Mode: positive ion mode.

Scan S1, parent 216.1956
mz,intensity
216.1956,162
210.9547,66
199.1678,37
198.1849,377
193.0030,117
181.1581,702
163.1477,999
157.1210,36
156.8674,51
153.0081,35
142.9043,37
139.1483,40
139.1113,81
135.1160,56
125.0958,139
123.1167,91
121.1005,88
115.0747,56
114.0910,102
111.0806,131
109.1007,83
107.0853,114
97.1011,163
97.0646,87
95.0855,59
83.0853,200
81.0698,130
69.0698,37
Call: Level 3: related to the [M+H]+ ion of 3-hydroxylauric acid, CCCCCCCCCC(O)CC(=O)O, with +HN -O (-0.9840 Da). Likely C12H25NO2, observed as [M+H]+. Reads as O replaced by NH (such as acid to amide). The link is tentative. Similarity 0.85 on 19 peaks. Retention time: 5.9 min.
Peak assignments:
81.0698 C6H9+
83.0853 C6H11+
95.0855 C7H11+
97.0646 C6H9O+
97.1011 C7H13+
107.0853 C8H11+
109.1007 C8H13+
111.0806 C7H11O+
114.0910 C6H12NO+
115.0747 C6H11O2+
121.1005 C9H13+ loss of C3H13NO2
123.1167 C9H15+ loss of C3H11NO2
135.1160 C10H15+ loss of C2H11NO2
139.1113 C9H15O+ loss of C3H11NO
139.1483 C10H19+ loss of C2H7NO2
157.1210 C9H17O2+ loss of C3H9N
163.1477 C12H19+ loss of 2 H2O + NH3
181.1581 C12H21O+ loss of H2O + NH3
198.1849 C12H24NO+ loss of H2O
216.1956 precursor

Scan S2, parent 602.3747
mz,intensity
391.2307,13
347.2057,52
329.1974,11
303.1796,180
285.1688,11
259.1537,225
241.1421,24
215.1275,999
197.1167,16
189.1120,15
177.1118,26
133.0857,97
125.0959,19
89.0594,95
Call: Likely formula C27H52O13 ([M+NH4]+, ion C27H56NO13+). Retention time: 6.0 min.
Possible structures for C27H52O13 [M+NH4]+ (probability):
15% O=C(O)CCCCCCCC(=O)OCCOCCOCCOCCOCCOCCOCCOCCOCCO (in silico)
7% O=C(CCCCCCCC(=O)OCCOCCOCCOCCOCCO)OCCOCCOCCOCCO (in silico)
78% not listed
Peak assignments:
89.0594 C4H9O2+
133.0857 C6H13O3+
215.1275 C11H19O4+
259.1537 C13H23O5+
303.1796 C15H27O6+

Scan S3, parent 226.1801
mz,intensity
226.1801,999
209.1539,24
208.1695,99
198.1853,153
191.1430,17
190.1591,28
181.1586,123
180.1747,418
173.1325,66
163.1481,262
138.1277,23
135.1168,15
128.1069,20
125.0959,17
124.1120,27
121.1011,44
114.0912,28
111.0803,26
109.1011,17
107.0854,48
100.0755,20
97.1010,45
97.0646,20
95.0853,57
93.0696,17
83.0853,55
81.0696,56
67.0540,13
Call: Ion formula C13H24NO2+; adduct and structure open. Retention time: 6.4 min.
Peak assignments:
81.0696 C6H9+
83.0853 C6H11+
93.0696 C7H9+
95.0853 C7H11+
97.0646 C6H9O+
97.1010 C7H13+
100.0755 C5H10NO+
107.0854 C8H11+
111.0803 C7H11O+
114.0912 C6H12NO+
121.1011 C9H13+
124.1120 C8H14N+
125.0959 C8H13O+
128.1069 C7H14NO+ loss of C6H10O
138.1277 C9H16N+ loss of C4H8O2
163.1481 C12H19+ loss of CH5NO2
173.1325 C13H17+ loss of 2 H2O + NH3
180.1747 C12H22N+ loss of CH2O2
181.1586 C12H21O+ loss of CH3NO
190.1591 C13H20N+ loss of 2 H2O
191.1430 C13H19O+ loss of H2O + NH3
198.1853 C12H24NO+ loss of CO
208.1695 C13H22NO+ loss of H2O
209.1539 C13H21O2+ loss of NH3
226.1801 precursor

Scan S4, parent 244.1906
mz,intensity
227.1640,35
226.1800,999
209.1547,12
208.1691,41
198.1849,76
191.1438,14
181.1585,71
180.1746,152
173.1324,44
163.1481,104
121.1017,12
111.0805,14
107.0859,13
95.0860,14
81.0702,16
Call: Likely formula C13H25NO3 ([M+H]+, ion C13H26NO3+). Class: Fatty Acyls. Retention time: 6.4 min.
Possible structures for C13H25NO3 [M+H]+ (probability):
21% 13-amino-13-oxotridecanoic acid, NC(=O)CCCCCCCCCCCC(=O)O (in silico)
79% not listed
Peak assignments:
163.1481 C12H19+ loss of CH7NO3
173.1324 C13H17+ loss of H9NO3
180.1746 C12H22N+ loss of CH2O2 + H2O
181.1585 C12H21O+ loss of CH5NO2
198.1849 C12H24NO+ loss of CH2O2
208.1691 C13H22NO+ loss of 2 H2O
226.1800 C13H24NO2+ loss of H2O

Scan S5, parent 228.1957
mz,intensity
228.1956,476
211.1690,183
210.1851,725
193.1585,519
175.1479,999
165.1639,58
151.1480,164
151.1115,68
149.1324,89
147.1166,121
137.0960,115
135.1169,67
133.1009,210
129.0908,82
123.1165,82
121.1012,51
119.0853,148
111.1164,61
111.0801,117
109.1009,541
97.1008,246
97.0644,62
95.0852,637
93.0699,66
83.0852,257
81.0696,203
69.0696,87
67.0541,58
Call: Ion formula C13H26NO2+; adduct and structure open. Retention time: 7.1 min.
Peak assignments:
67.0541 C5H7+
69.0696 C5H9+
81.0696 C6H9+
83.0852 C6H11+
93.0699 C7H9+
95.0852 C7H11+
97.0644 C6H9O+
97.1008 C7H13+
109.1009 C8H13+
111.0801 C7H11O+
111.1164 C8H15+
119.0853 C9H11+
121.1012 C9H13+
123.1165 C9H15+
129.0908 C7H13O2+ loss of C6H13N
133.1009 C10H13+ loss of C3H13NO2
135.1169 C10H15+ loss of C3H11NO2
147.1166 C11H15+ loss of C2H11NO2
149.1324 C11H17+ loss of C2H9NO2
151.1115 C10H15O+ loss of C3H11NO
151.1480 C11H19+ loss of C2H7NO2
165.1639 C12H21+ loss of CH5NO2
175.1479 C13H19+ loss of 2 H2O + NH3
193.1585 C13H21O+ loss of H2O + NH3
210.1851 C13H24NO+ loss of H2O
211.1690 C13H23O2+ loss of NH3
228.1956 precursor

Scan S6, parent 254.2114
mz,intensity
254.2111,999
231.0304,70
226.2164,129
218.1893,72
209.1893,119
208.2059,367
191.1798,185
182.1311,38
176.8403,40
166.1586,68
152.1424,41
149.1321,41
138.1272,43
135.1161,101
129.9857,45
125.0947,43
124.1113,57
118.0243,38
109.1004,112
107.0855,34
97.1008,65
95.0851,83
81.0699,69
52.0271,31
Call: Ion formula C15H28NO2+; adduct and structure open. Retention time: 7.7 min.
Peak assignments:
81.0699 C6H9+
95.0851 C7H11+
97.1008 C7H13+
107.0855 C8H11+
109.1004 C8H13+
124.1113 C8H14N+
135.1161 C10H15+
138.1272 C9H16N+
149.1321 C11H17+
152.1424 C10H18N+
166.1586 C11H20N+ loss of C4H8O2
191.1798 C14H23+ loss of CH5NO2
208.2059 C14H26N+ loss of CH2O2
209.1893 C14H25O+ loss of CH3NO
218.1893 C15H24N+ loss of 2 H2O
226.2164 C14H28NO+ loss of CO
254.2111 precursor

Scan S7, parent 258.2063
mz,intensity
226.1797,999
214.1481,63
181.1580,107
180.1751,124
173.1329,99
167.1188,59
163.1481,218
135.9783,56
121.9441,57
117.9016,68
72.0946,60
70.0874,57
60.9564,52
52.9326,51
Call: Likely formula C14H27NO3 ([M+H]+, ion C14H28NO3+). Retention time: 8.0 min.
Possible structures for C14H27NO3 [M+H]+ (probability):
8% COC(=O)CCCCCCCCCCCC(N)=O (in silico)
3% 14-amino-14-oxotetradecanoic acid, NC(=O)CCCCCCCCCCCCC(=O)O (in silico)
89% not listed
Peak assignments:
163.1481 C12H19+ loss of C2H9NO3
173.1329 C13H17+ loss of CH11NO3
180.1751 C12H22N+ loss of C2H6O3
181.1580 C12H21O+ loss of C2H7NO2
226.1797 C13H24NO2+ loss of CH4O

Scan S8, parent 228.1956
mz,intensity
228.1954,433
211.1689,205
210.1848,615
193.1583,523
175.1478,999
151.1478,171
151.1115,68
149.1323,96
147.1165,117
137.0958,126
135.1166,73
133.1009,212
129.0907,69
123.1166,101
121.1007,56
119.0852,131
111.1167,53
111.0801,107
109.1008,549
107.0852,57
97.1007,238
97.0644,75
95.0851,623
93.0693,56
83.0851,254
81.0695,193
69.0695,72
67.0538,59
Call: Ion formula C13H26NO2+; adduct and structure open. Retention time: 8.2 min.
Peak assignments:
67.0538 C5H7+
69.0695 C5H9+
81.0695 C6H9+
83.0851 C6H11+
93.0693 C7H9+
95.0851 C7H11+
97.0644 C6H9O+
97.1007 C7H13+
107.0852 C8H11+
109.1008 C8H13+
111.0801 C7H11O+
111.1167 C8H15+
119.0852 C9H11+
121.1007 C9H13+
123.1166 C9H15+
129.0907 C7H13O2+ loss of C6H13N
133.1009 C10H13+ loss of C3H13NO2
135.1166 C10H15+ loss of C3H11NO2
147.1165 C11H15+ loss of C2H11NO2
149.1323 C11H17+ loss of C2H9NO2
151.1115 C10H15O+ loss of C3H11NO
151.1478 C11H19+ loss of C2H7NO2
175.1478 C13H19+ loss of 2 H2O + NH3
193.1583 C13H21O+ loss of H2O + NH3
210.1848 C13H24NO+ loss of H2O
211.1689 C13H23O2+ loss of NH3
228.1954 precursor

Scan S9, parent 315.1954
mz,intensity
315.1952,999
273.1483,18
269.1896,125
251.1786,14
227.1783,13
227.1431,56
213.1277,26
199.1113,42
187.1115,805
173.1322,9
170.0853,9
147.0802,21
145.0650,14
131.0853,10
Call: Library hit: 1,4a-dimethyl-9-oxo-7-propan-2-yl-3,4,10,10a-tetrahydro-2H-phenanthrene-1-carboxylic acid; C20H26O3; [M+H]+; CC(C)c1ccc2c(c1)C(=O)CC1C(C)(C(=O)O)CCCC21C. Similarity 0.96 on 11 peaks. Retention time: 9.2 min.
Peak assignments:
131.0853 C10H11+
145.0650 C10H9O+
147.0802 C10H11O+
173.1322 C13H17+
187.1115 C13H15O+
199.1113 C14H15O+
213.1277 C15H17O+
227.1431 C16H19O+ loss of C4H8O2
227.1783 C17H23+ loss of C3H4O3
251.1786 C19H23+ loss of CH2O2 + H2O
269.1896 C19H25O+ loss of CH2O2
273.1483 C17H21O3+ loss of C3H6
315.1952 precursor

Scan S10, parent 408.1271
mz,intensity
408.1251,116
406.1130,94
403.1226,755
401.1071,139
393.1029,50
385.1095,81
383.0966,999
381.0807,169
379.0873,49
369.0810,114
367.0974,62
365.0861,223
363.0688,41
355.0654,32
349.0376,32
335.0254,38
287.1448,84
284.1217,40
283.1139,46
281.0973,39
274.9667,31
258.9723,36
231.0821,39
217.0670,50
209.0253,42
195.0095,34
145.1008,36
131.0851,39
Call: Unknown. Retention time: 9.2 min.

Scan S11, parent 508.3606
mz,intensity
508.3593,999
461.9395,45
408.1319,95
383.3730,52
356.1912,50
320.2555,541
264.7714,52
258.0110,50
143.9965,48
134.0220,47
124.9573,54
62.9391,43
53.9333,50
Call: No confident match or formula. Retention time: 9.4 min.

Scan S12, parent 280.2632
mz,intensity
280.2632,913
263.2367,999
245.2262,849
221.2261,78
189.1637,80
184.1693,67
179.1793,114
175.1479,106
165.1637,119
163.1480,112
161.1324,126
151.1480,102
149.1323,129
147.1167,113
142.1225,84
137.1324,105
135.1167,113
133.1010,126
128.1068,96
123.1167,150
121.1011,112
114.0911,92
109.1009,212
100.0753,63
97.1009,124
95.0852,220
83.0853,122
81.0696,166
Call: Ion formula C18H34NO+; adduct and structure open. Retention time: 9.5 min.
Peak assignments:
81.0696 C6H9+
83.0853 C6H11+
95.0852 C7H11+
97.1009 C7H13+
100.0753 C5H10NO+
109.1009 C8H13+
114.0911 C6H12NO+
121.1011 C9H13+
123.1167 C9H15+
128.1068 C7H14NO+
133.1010 C10H13+
135.1167 C10H15+
137.1324 C10H17+
142.1225 C8H16NO+
147.1167 C11H15+
149.1323 C11H17+
151.1480 C11H19+
163.1480 C12H19+
165.1637 C12H21+
179.1793 C13H23+
184.1693 C11H22NO+ loss of C7H12
221.2261 C16H29+ loss of C2H5NO
245.2262 C18H29+ loss of H2O + NH3
263.2367 C18H31O+ loss of NH3
280.2632 precursor

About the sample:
Instrument: LTQ Orbitrap Elite
Run type: blank
Dataset: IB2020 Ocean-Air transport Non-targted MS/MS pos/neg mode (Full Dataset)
